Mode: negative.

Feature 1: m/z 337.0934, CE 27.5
85.030:98 87.009:32 93.035:47[C6H5O-] 191.057:999[C7H11O6-]
Call: Level 3: C16H18O8 | [M-H]- | 1,3,4-trihydroxy-5-[(E)-3-(4-hydroxyphenyl)prop-2-enoyl]oxycyclohexane-1-carboxylic acid or isomer | O=C(C=Cc1ccc(O)cc1)OC1CC(O)(C(=O)O)CC(O)C1O. Compound class: Organic oxygen compounds / Organooxygen compounds.

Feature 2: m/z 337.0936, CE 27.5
67.019:75[C4H3O-] 71.014:47[C3H3O2-] 93.035:496[C6H5O-] 111.045:116[C6H7O2-] 119.050:222[C8H7O-] 137.025:67[C7H5O3-] 155.035:67[C7H7O4-] 163.040:218[C9H7O3- coumarate] 173.046:999[C7H9O5-] 191.056:214[C7H11O6- quinate] 211.076:50 337.093:61[C16H17O8- precursor]
Call: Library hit: 4-P-Coumaroylquinic acid; C16H18O8; [M-H]-; C(=CC(=O)OC1C(O)CC(O)(C(=O)O)CC1O)c1ccc(O)cc1.

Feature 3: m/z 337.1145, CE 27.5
59.014:999[C2H3O2-] 71.014:113[C3H3O2-] 78.959:54 85.029:42[C4H5O2-] 87.045:58[C4H7O2-] 89.025:70[C3H5O3-] 99.009:32 101.024:64[C4H5O3-] 111.020:32 113.025:44[C5H5O3-] 115.040:294[C5H7O3-] 119.035:34 131.035:86[C5H7O4-] 161.046:40[C6H9O5-] 277.093:223[C11H17O8-]
Call: The ion is C13H21O10-. (p = 0.97).

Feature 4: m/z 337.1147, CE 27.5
59.014:999[C2H3O2-] 71.014:180[C3H3O2-] 73.030:34 85.030:65[C4H5O2-] 87.009:57[C3H3O3-] 89.025:133[C3H5O3-] 93.035:49[C6H5O-] 101.025:65[C4H5O3-] 113.025:57[C5H5O3-] 113.061:75[C6H9O2-] 119.035:48[C4H7O4-] 161.045:64[C6H9O5-] 179.056:32 191.057:38
Call: The ion is C13H21O10-. (p = 0.97).

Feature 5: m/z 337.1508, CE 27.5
59.014:999[C2H3O2-] 71.014:56[C3H3O2-] 89.024:78[C3H5O3-] 101.024:38 137.024:49[C7H5O3-] 277.129:33
Call: The ion is C14H25O9-. (p = 0.99).

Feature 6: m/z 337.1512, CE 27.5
59.014:999[C2H3O2-] 71.014:60[C3H3O2-] 89.024:75[C3H5O3-] 101.024:34
Call: The ion is C14H25O9-. (p = 0.99).

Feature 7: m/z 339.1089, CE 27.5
71.014:610[C3H3O2-] 115.004:436[C4H3O4-] 133.015:299[C4H5O5-] 135.118:155[C10H15-] 179.108:999[C11H15O2-] 223.098:290[C12H15O4-]
Call: Best ion formula, uncertain: C16H19O8-. (p = 0.89).

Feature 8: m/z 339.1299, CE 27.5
59.014:999[C2H3O2-] 71.014:419[C3H3O2-] 75.009:82[C2H3O3-] 85.030:121[C4H5O2-] 87.009:113[C3H3O3-] 89.025:424[C3H5O3-] 95.014:43[C5H3O2-] 101.025:174[C4H5O3-] 113.025:146[C5H5O3-] 119.035:156[C4H7O4-] 139.040:50[C7H7O3-] 161.046:51[C6H9O5-] 179.056:76[C6H11O6-] 191.056:215[C7H11O6-] 207.088:34
Call: The ion is C13H23O10-. (p = 1.00).

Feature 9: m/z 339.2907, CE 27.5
59.014:999[C2H3O2-] 61.989:43 183.012:253 187.205:34 294.224:33 339.291:499[C21H39O3- precursor]
Call: The ion is C21H39O3-. (p = 0.91).

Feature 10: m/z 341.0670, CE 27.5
59.014:50 65.003:35 91.019:171 93.035:179[C6H5O-] 109.030:619[C6H5O2-] 119.050:37[C8H7O-] 121.030:40[C7H5O2-] 131.050:43[C9H7O-] 137.024:122 143.050:464[C10H7O-] 146.037:103[C9H6O2-•] 147.045:122[C9H7O2-] 159.045:88[C10H7O2-] 209.061:53[C14H9O2-] 235.077:211[C16H11O2-] 251.071:135[C16H11O3-] 252.079:43 253.087:999[C16H13O3-]
Call: Level 3: related to the [M-H]- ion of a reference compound, O=C(O)C=Cc1ccc(O)c(O)c1C(=Cc1ccc(O)c(O)c1)C(=O)O, with -O (-15.9949 Da). 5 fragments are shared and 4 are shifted. Formula C18H14O7, [M-H]-. The formula is firmer than the structure. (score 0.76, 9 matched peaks).

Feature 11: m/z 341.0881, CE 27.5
59.014:45[C2H3O2-] 71.014:71[C3H3O2-] 75.009:500[C2H3O3-] 121.030:999[C7H5O2-] 135.045:196[C8H7O2-] 219.051:44[C8H11O7-] 341.088:439[C15H17O9- precursor]
Call: Ion C15H17O9-, likely [M-H]- of C15H18O9; structure open. (p = 0.92).

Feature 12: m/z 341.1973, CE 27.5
57.035:166[C3H5O-] 59.014:148[C2H3O2-] 81.035:325[C5H5O-] 83.050:310[C5H7O-] 84.022:526 85.029:538[C4H5O2-] 92.108:99 97.030:315[C5H5O2-] 99.045:291[C5H7O2-] 109.066:94[C7H9O-] 171.103:999[C9H15O3-] 177.129:91[C12H17O-] 183.140:94[C11H19O2-] 193.123:145[C12H17O2-] 221.119:398[C13H17O3-] 235.135:253[C14H19O3-] 239.129:456[C13H19O4-] 253.145:153[C14H21O4-]
Call: Ion C18H29O6-, likely [M-H]- of C18H30O6; structure open. (p = 0.93).

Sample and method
Species named by the depositors: Prunus persica
Acquired on: Q Exactive
Project: Reference metabolome of Prunus persica, several tissues, redundant spectra removed
